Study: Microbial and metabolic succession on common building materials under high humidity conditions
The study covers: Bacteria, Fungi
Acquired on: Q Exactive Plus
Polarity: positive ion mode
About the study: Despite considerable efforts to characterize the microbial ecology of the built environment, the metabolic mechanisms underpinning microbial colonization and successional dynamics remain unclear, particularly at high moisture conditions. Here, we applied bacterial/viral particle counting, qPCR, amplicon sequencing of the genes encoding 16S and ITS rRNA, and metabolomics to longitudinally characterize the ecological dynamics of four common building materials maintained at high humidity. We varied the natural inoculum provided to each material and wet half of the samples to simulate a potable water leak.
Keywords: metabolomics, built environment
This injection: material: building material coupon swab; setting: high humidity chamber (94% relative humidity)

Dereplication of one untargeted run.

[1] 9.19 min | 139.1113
{56.965, 0.36} {69.070, 0.27}[C5H9+ (C4H6O lost)] {74.097, 0.07} {81.070, 0.15}[C6H9+ (C3H6O lost)] {83.050, 1.00}[C5H7O+ (C4H8 lost)] {93.070, 0.50}[C7H9+ (C2H6O lost)] {95.086, 0.17}[C7H11+ (C2H4O lost)] {97.065, 0.25}[C6H9O+ (C3H6 lost)] {98.962, 0.28} {98.984, 0.15} {105.070, 0.08}[C8H9+ (CH6O lost)] {116.972, 0.42} {121.101, 0.52}[C9H13+ (H2O lost)] {139.111, 0.55}[precursor]
The ion is C9H15O+.
Structure candidates for C9H14O [M+H]+, most likely first: 2,4-Nonadienal, CCCCC=CC=CC=O 14% | Isophorone, CC1=CC(=O)CC(C)(C)C1 10% | CC(C)C1C=CC(=O)CC1 4% | none of these 72%

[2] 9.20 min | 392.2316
{69.070, 0.20}[C5H9+] {255.100, 0.14}[C14H13N3O2+•] {256.107, 1.00}[C14H14N3O2+] {257.111, 0.13} {268.107, 0.75}[C15H14N3O2+] {269.111, 0.10} {293.128, 0.05}[C18H17N2O2+ (C6H13N lost)] {308.138, 0.06}[C18H18N3O2+ (C6H12 lost)] {323.161, 0.21}[C19H21N3O2+•] {324.169, 0.29} {325.172, 0.05} {336.169, 0.29}[C20H22N3O2+ (C4H8 lost)] {337.173, 0.05} {376.258, 0.12}
Ion C24H30N3O2+, likely [M+H]+ of C24H29N3O2; structure open. Class: Carboxylic acids and derivatives.
Structure candidates for C24H29N3O2 [M+H]+, most likely first: isoechinulin A, C=CC(C)(C)c1[nH]c2ccc(CC=C(C)C)cc2c1C=C1NC(=O)C(C)NC1=O 10% | Neoechinulin D, C=CC(C)(C)c1[nH]c2cc(CC=C(C)C)ccc2c1C=C1N=C(O)C(C)N=C1O 4% | none of these 86%

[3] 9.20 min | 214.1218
{95.086, 0.03} {130.065, 0.02} {156.080, 0.20}[C11H10N+ (C3H6O lost)] {171.104, 0.03} {172.112, 0.05}[C12H14N+ (C2H2O lost)] {172.169, 0.03} {181.088, 0.12}[C13H11N+•] {184.112, 0.04}[C13H14N+ (CH2O lost)] {186.127, 0.10}[C13H16N+ (CO lost)] {196.112, 1.00}[C14H14N+ (H2O lost)] {197.115, 0.11} {214.122, 0.34}[precursor]
The ion is C14H16NO+.

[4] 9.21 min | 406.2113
{69.070, 0.16}[C5H9+] {264.174, 0.45}[C19H22N+] {266.092, 1.00}[C15H12N3O2+] {267.095, 0.11} {270.123, 0.85}[C15H16N3O2+] {278.092, 0.21}[C16H12N3O2+] {279.197, 0.87}[C20H25N+•] {280.201, 0.10} {320.138, 0.50}[C19H18N3O2+ (C5H10O lost)] {322.153, 0.08} {334.153, 0.49} {338.148, 0.20} {338.185, 0.10}[C20H24N3O2+ (C4H4O lost)] {350.148, 0.17}
Ion C24H28N3O3+, likely [M+H]+ of C24H27N3O3; structure open. Class: Indoles and derivatives.
Structure candidates for C24H27N3O3 [M+H]+, most likely first: C=CC(C)(C)c1[nH]c2ccc(CC3OC3(C)C)cc2c1C=c1[nH]c(=O)c(=C)[nH]c1=O 8% | C=CC(C)(C)c1[nH]c2ccc(CC(O)C(=C)C)cc2c1C=c1[nH]c(=O)c(=C)[nH]c1=O (in silico) 4% | none of these 88%

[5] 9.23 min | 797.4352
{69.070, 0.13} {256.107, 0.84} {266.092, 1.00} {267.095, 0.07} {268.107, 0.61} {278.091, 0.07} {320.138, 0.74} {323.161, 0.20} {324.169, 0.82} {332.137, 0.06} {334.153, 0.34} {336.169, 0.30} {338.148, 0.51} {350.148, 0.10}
No confident match or formula.

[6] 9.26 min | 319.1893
{69.070, 0.13}[C5H9+] {71.086, 0.15}[C5H11+] {175.039, 0.14}[C10H7O3+] {185.060, 0.08} {189.091, 0.19}[C12H13O2+] {201.091, 0.06}[C13H13O2+] {217.122, 0.28}[C14H17O2+] {219.102, 0.10}[C13H15O3+] {223.121, 0.10} {227.106, 0.11} {235.132, 0.13}[C14H19O3+ (C5H8O lost)] {245.117, 1.00}[C15H17O3+ (C4H10O lost)] {246.121, 0.13} {263.126, 0.09}
Ion C19H27O4+, likely [M+H]+ of C19H26O4; structure open.

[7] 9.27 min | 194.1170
{59.050, 0.11}[C3H7O+] {62.988, 0.04} {87.044, 0.07}[C4H7O2+] {89.060, 0.44} {91.055, 0.47}[C7H7+] {101.060, 0.07}[C5H9O2+ (C6H7N lost)] {117.070, 1.00}[C9H9+ (C2H7NO2 lost)] {121.101, 0.05}[C9H13+ (C2H3NO2 lost)] {133.086, 0.10} {134.096, 0.25}[C9H12N+ (C2H4O2 lost)] {149.893, 0.05} {177.091, 0.06}[C11H13O2+ (NH3 lost)] {178.959, 0.04} {194.118, 0.28}[precursor]
The ion is C11H16NO2+.

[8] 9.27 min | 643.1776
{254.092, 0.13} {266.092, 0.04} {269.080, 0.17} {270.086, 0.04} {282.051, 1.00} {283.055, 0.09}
No confident match or formula.

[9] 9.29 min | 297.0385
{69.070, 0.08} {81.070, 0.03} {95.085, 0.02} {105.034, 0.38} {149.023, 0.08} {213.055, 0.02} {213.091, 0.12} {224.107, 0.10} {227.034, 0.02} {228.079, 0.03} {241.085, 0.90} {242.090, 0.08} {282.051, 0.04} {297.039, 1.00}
Unassigned.

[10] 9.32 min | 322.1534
{69.070, 0.40}[C5H9+] {155.060, 0.07}[C10H7N2+] {157.076, 0.03} {169.076, 0.09}[C11H9N2+] {226.097, 0.24}[C13H12N3O+ (C6H8O lost)] {238.097, 0.07}[C14H12N3O+ (C5H8O lost)] {253.084, 0.24}[C14H11N3O2+•] {254.092, 1.00}[C14H12N3O2+ (C5H8 lost)] {255.095, 0.11} {266.092, 0.77}[C15H12N3O2+ (C4H8 lost)] {267.095, 0.12} {306.124, 0.05}[C18H16N3O2+ (CH4 lost)] {308.139, 0.06}[C18H18N3O2+ (CH2 lost)] {322.154, 0.11}[precursor]
The ion is C19H20N3O2+. Class: Indoles and derivatives.

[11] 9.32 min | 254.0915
{130.065, 0.02}[C9H8N+] {155.060, 0.36}[C10H7N2+ (C4H5NO2 lost)] {156.067, 0.05} {157.076, 0.14}[C10H9N2+ (C4H3NO2 lost)] {185.070, 0.07}[C11H9N2O+ (C3H3NO lost)] {198.102, 0.02} {209.070, 0.02} {225.089, 0.02} {226.097, 0.55}[C13H12N3O+ (CO lost)] {227.100, 0.02} {236.081, 0.07}[C14H10N3O+ (H2O lost)] {237.065, 0.03}[C14H9N2O2+ (NH3 lost)] {254.092, 1.00}[precursor]
The ion is C14H12N3O2+.

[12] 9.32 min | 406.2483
{69.070, 0.24}[C5H9+] {210.127, 0.15}[C15H16N+] {254.092, 0.21}[C14H12N3O2+] {264.174, 0.53}[C19H22N+] {266.092, 0.84}[C15H12N3O2+] {270.123, 0.84}[C15H16N3O2+] {279.197, 1.00}[C20H25N+•] {280.201, 0.16} {320.138, 0.25} {322.154, 0.21}[C19H20N3O2+ (C6H12 lost)] {334.153, 0.58}[C20H20N3O2+ (C5H12 lost)] {338.153, 0.15} {338.181, 0.15} {406.248, 0.80}[precursor]
The ion is C25H32N3O2+. Possibly formed in the source.

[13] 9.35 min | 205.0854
{57.070, 0.11}[C4H9+] {76.096, 0.02} {87.045, 0.17}[C4H7O2+] {89.061, 0.02} {114.091, 0.04} {149.023, 1.00}[C8H5O3+ (C4H8 lost)] {150.027, 0.03} {165.914, 0.02} {175.078, 0.02} {177.055, 0.04} {191.036, 0.03} {205.087, 0.03}[precursor]
The ion is C12H13O3+.

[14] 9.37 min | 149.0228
{59.050, 0.06} {65.039, 0.02}[C5H5+ (C3O3 lost)] {73.065, 0.12} {87.044, 0.01} {93.034, 0.02}[C6H5O+ (C2O2 lost)] {103.039, 0.01} {105.034, 0.02}[C7H5O+ (CO2 lost)] {111.044, 0.01} {121.028, 0.14}[C7H5O2+ (CO lost)] {122.031, 0.01} {149.023, 1.00}[precursor]
The ion is C8H5O3+. Possibly formed in the source.

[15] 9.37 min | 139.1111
{56.965, 0.15} {69.070, 0.31}[C5H9+ (C4H6O lost)] {79.055, 0.11}[C6H7+ (C3H8O lost)] {81.070, 0.12}[C6H9+ (C3H6O lost)] {83.050, 1.00}[C5H7O+ (C4H8 lost)] {93.070, 0.39}[C7H9+ (C2H6O lost)] {95.086, 0.11}[C7H11+ (C2H4O lost)] {97.065, 0.12}[C6H9O+ (C3H6 lost)] {98.961, 0.16} {98.985, 0.08} {116.972, 0.29} {121.040, 0.08} {121.101, 0.46}[C9H13+ (H2O lost)] {139.112, 0.58}[precursor]
The ion is C9H15O+.

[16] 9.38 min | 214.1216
{77.039, 0.02} {90.021, 0.03} {93.070, 0.02} {95.086, 0.05}[C7H11+] {141.001, 0.03} {156.080, 0.15}[C11H10N+ (C3H6O lost)] {161.133, 0.02} {181.088, 0.10}[C13H11N+•] {185.116, 0.03} {186.128, 0.11}[C13H16N+ (CO lost)] {196.112, 1.00}[C14H14N+ (H2O lost)] {197.115, 0.06} {210.753, 0.03} {214.122, 0.36}[precursor]
The ion is C14H16NO+.

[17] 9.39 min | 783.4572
{69.070, 0.10}[C5H9+] {254.092, 0.16}[C14H12N3O2+] {255.097, 0.08} {256.107, 0.43}[C14H14N3O2+] {266.091, 0.11}[C15H12N3O2+] {267.095, 0.05} {268.107, 1.00}[C15H14N3O2+] {269.110, 0.09} {322.153, 0.17}[C17H18N6O+•] {323.160, 0.22}[C14H21N5O4+•] {324.169, 0.64}[C17H20N6O+•] {325.172, 0.06} {334.154, 0.06} {336.169, 0.37}[C18H20N6O+•]
The ion is C48H59N6O4+.
Structure candidates for C24H29N3O2 [2M+H]+, most likely first: Neoechinulin D, C=CC(C)(C)c1[nH]c2cc(CC=C(C)C)ccc2c1C=C1N=C(O)C(C)N=C1O 18% | isoechinulin A, C=CC(C)(C)c1[nH]c2ccc(CC=C(C)C)cc2c1C=C1NC(=O)C(C)NC1=O 14% | variecolorin G, C=CC(C)(C)c1[nH]c2c(CC=C(C)C)cccc2c1C=C1N=C(O)C(C)N=C1O 3% | none of these 65%

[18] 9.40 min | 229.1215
{67.055, 0.07}[C5H7+] {69.070, 0.11}[C5H9+] {81.071, 0.07}[C6H9+] {95.086, 0.33}[C7H11+] {108.044, 0.12} {109.101, 0.06}[C8H13+] {146.060, 0.13} {147.117, 0.06}[C11H15+ (C4H2O2 lost)] {159.080, 0.12}[C11H11O+ (C4H6O lost)] {184.112, 0.08} {187.075, 0.21}[C12H11O2+ (C3H6 lost)] {201.090, 0.10}[C13H13O2+ (C2H4 lost)] {214.100, 0.07}[C14H14O2+•] {229.121, 1.00}[precursor]
The ion is C15H17O2+.
Structure candidates for C15H16O2 [M+H]+, most likely first: Bisphenol A, CC(C)(c1ccc(O)cc1)c1ccc(O)cc1 22% | 3-methyl-5,6,7,8-tetrahydroanthracene-2,10-diol, Cc1cc2c(O)c3c(cc2cc1O)CCCC3 6% | none of these 72%

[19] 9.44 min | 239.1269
{59.050, 0.37}[C3H7O+] {81.070, 0.03} {87.045, 0.03} {89.060, 0.05}[C4H9O2+] {95.085, 0.03} {103.076, 0.07}[C5H11O2+] {105.034, 1.00}[C7H5O+] {119.075, 0.03} {119.085, 0.04} {123.044, 0.03} {149.060, 0.05}[C9H9O2+ (C4H10O2 lost)] {163.075, 0.70}[C10H11O2+ (C3H8O2 lost)]
Ion C13H19O4+, likely [M+H]+ of C13H18O4; structure open.
Structure candidates for C13H18O4 [M+H]+, most likely first: 2-[2-(2-methoxyethoxy)ethoxy]-1-phenylethanone, COCCOCCOCC(=O)c1ccccc1 14% | 1-(2-hydroxypropoxy)propan-2-yl benzoate, CC(O)COCC(C)OC(=O)c1ccccc1 9% | none of these 77%

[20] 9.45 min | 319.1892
{69.070, 0.14}[C5H9+] {71.086, 0.12}[C5H11+] {85.065, 0.19}[C5H9O+] {161.059, 0.22}[C10H9O2+] {175.039, 0.10}[C10H7O3+] {175.075, 0.14}[C11H11O2+] {191.106, 0.10}[C12H15O2+] {201.090, 0.20}[C13H13O2+] {217.122, 0.44}[C14H17O2+] {219.101, 0.10}[C13H15O3+] {227.106, 0.25} {235.133, 0.12}[C14H19O3+ (C5H8O lost)] {245.117, 1.00}[C15H17O3+ (C4H10O lost)] {246.120, 0.11}
The ion is C19H27O4+.

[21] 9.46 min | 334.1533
{149.059, 0.09}[C9H9O2+] {150.063, 0.07} {209.119, 0.04} {222.114, 0.08} {237.138, 1.00}[C16H17N2+ (C4H3NO2 lost)] {238.097, 0.04} {238.141, 0.11} {265.085, 0.09} {266.092, 0.12}[C15H12N3O2+ (C5H8 lost)] {278.091, 0.09} {304.108, 0.09}[C18H14N3O2+ (C2H6 lost)] {306.160, 0.17}[C19H20N3O+ (CO lost)] {319.131, 0.16}[C19H17N3O2+•] {334.154, 0.52}[precursor]
The ion is C20H20N3O2+. Possibly formed in the source.

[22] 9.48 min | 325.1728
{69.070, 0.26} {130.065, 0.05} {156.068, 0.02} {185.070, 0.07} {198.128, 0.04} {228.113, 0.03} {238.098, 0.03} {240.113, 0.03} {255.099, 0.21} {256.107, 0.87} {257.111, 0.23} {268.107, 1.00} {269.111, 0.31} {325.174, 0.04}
No annotation.

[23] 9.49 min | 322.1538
{69.070, 0.31}[C5H9+] {155.060, 0.08}[C10H7N2+] {157.076, 0.03} {169.075, 0.04} {226.097, 0.24}[C13H12N3O+ (C6H8O lost)] {238.097, 0.09}[C14H12N3O+ (C5H8O lost)] {253.084, 0.17}[C14H11N3O2+•] {254.092, 1.00}[C14H12N3O2+ (C5H8 lost)] {255.095, 0.10} {266.092, 0.91}[C15H12N3O2+ (C4H8 lost)] {267.095, 0.11} {306.123, 0.03} {308.138, 0.04}[C18H18N3O2+ (CH2 lost)] {322.154, 0.08}[precursor]
The ion is C19H20N3O2+. Class: Indoles and derivatives.

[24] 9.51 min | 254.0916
{50.948, 0.02} {86.023, 0.03}[C3H4NO2+] {100.935, 0.03} {109.102, 0.03} {144.080, 0.03}[C10H10N+] {148.017, 0.03} {155.060, 0.45}[C10H7N2+ (C4H5NO2 lost)] {157.076, 0.18}[C10H9N2+ (C4H3NO2 lost)] {185.071, 0.07}[C11H9N2O+ (C3H3NO lost)] {226.097, 0.66}[C13H12N3O+ (CO lost)] {254.092, 1.00}[precursor]
The ion is C14H12N3O2+. Possibly formed in the source.

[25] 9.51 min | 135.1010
{59.050, 0.05}[C3H7O+ (C3H8O2 lost)] {73.065, 1.00}[C4H9O+ (C2H6O2 lost)] {89.060, 0.19}[C4H9O2+ (C2H6O lost)]
The ion is C6H15O3+. Class: Organooxygen compounds.

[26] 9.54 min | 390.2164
{69.070, 0.22}[C5H9+] {169.076, 0.06}[C11H9N2+] {226.097, 0.05}[C13H12N3O+] {237.138, 0.19}[C16H17N2+] {253.084, 0.07} {254.092, 0.49}[C14H12N3O2+] {266.092, 1.00}[C15H12N3O2+] {267.095, 0.11} {306.123, 0.09}[C18H16N3O2+ (C6H12 lost)] {321.146, 0.16}[C19H19N3O2+•] {322.153, 0.32} {323.157, 0.05} {334.153, 0.55}[C20H20N3O2+ (C4H8 lost)] {335.156, 0.08}
Ion C24H28N3O2+, likely [M+H]+ of C24H27N3O2; structure open. Class: Indoles and derivatives.
Structure candidates for C24H27N3O2 [M+H]+, most likely first: C=CC(C)(C)c1[nH]c2c(CC=C(C)C)cccc2c1C=c1nc(O)c(=C)[nH]c1=O 12% | C=CC(C)(C)c1[nH]c2cc(CC=C(C)C)ccc2c1C=c1nc(O)c(=C)nc1O 10% | C=CC(C)(C)c1[nH]c2ccc(CC=C(C)C)cc2c1C=c1nc(O)c(=C)[nH]c1=O 7% | none of these 71%

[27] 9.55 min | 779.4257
{69.070, 0.13}[C5H9+] {237.138, 0.13}[C16H17N2+] {253.084, 0.05}[C12H9N6O+] {254.092, 0.69}[C14H12N3O2+] {255.095, 0.04} {266.092, 1.00}[C15H12N3O2+] {267.095, 0.07} {320.138, 0.06} {321.145, 0.16}[C17H17N6O+] {322.153, 0.73}[C17H18N6O+•] {323.157, 0.07} {334.153, 0.78}[C18H18N6O+•] {335.156, 0.08} {390.216, 0.06}
The ion is C48H55N6O4+. Class: Indoles and derivatives.
Structure candidates for C24H27N3O2 [2M+H]+, most likely first: C=CC(C)(C)c1[nH]c2cc(CC=C(C)C)ccc2c1C=c1nc(O)c(=C)nc1O 21% | C=CC(C)(C)c1[nH]c2ccc(CC=C(C)C)cc2c1C=c1nc(O)c(=C)[nH]c1=O 7% | C=CC(C)(C)c1[nH]c2c(CC=C(C)C)cccc2c1C=c1nc(O)c(=C)[nH]c1=O 6% | none of these 66%

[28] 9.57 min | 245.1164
{69.071, 0.53}[C5H9+] {95.086, 0.07}[C7H11+] {125.096, 0.07}[C8H13O+] {136.986, 0.06} {141.091, 0.12}[C8H13O2+] {161.060, 0.29}[C10H9O2+ (C5H8O lost)] {175.039, 0.54}[C10H7O3+ (C5H10 lost)] {176.047, 0.10}[C10H8O3+•] {177.054, 0.21}[C10H9O3+ (C5H8 lost)] {189.055, 0.93}[C11H9O3+ (C4H8 lost)] {212.084, 0.08} {217.121, 0.07} {227.107, 0.20}[C15H15O2+ (H2O lost)] {245.116, 1.00}[precursor]
The ion is C15H17O3+.

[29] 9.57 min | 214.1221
{66.030, 0.03} {81.070, 0.04}[C6H9+] {90.020, 0.04} {95.049, 0.04} {109.101, 0.04} {127.112, 0.04} {156.081, 0.22}[C11H10N+ (C3H6O lost)] {181.088, 0.06} {184.112, 0.06}[C13H14N+ (CH2O lost)] {186.128, 0.07}[C13H16N+ (CO lost)] {196.112, 1.00}[C14H14N+ (H2O lost)] {197.115, 0.05} {214.122, 0.40}[precursor]
Ion C14H16NO+, likely [M+H]+ of C14H15NO; structure open.
Structure candidates for C14H15NO [M+H]+, most likely first: [6-[(1E)-3-methylbuta-1,3-dienyl]-1H-indol-3-yl]methanol, C=C(C)C=Cc1ccc2c(CO)c[nH]c2c1 10% | none of these 90%

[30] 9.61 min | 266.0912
{98.984, 0.18} {169.076, 1.00}[C11H9N2+ (C4H3NO2 lost)] {170.079, 0.05} {187.086, 0.05} {197.070, 0.06}[C12H9N2O+ (C3H3NO lost)] {215.081, 0.03} {223.073, 0.02} {238.097, 0.34}[C14H12N3O+ (CO lost)] {239.100, 0.04} {251.068, 0.21}[C14H9N3O2+•] {266.092, 0.81}[precursor]
The ion is C15H12N3O2+. Possibly formed in the source.

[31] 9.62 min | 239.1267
{59.050, 0.32}[C3H7O+] {91.054, 0.05}[C7H7+] {103.076, 0.08}[C5H11O2+] {105.034, 1.00}[C7H5O+] {149.060, 0.04}[C9H9O2+ (C4H10O2 lost)] {163.075, 0.97}[C10H11O2+ (C3H8O2 lost)]
Ion C13H19O4+, likely [M+H]+ of C13H18O4; structure open.
Structure candidates for C13H18O4 [M+H]+, most likely first: 2-[2-(2-methoxyethoxy)ethoxy]-1-phenylethanone, COCCOCCOCC(=O)c1ccccc1 14% | 1-(2-hydroxypropoxy)propan-2-yl benzoate, CC(O)COCC(C)OC(=O)c1ccccc1 9% | none of these 77%

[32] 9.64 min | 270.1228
{113.931, 0.02} {130.065, 0.04} {143.073, 1.00}[C10H9N+•] {144.080, 0.09} {170.084, 0.11}[C11H10N2+•] {171.091, 0.49}[C11H11N2+ (C4H5NO2 lost)] {199.086, 0.12}[C12H11N2O+ (C3H5NO lost)] {230.211, 0.10} {270.124, 0.83}[precursor]
The ion is C15H16N3O2+.

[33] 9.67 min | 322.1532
{69.070, 0.41}[C5H9+] {155.060, 0.06}[C10H7N2+] {226.097, 0.22}[C13H12N3O+ (C6H8O lost)] {238.098, 0.05}[C14H12N3O+ (C5H8O lost)] {253.084, 0.27}[C14H11N3O2+•] {254.092, 1.00}[C14H12N3O2+ (C5H8 lost)] {255.096, 0.10} {266.092, 0.86}[C15H12N3O2+ (C4H8 lost)] {267.095, 0.11} {322.154, 0.14}[precursor]
The ion is C19H20N3O2+. Class: Indoles and derivatives.
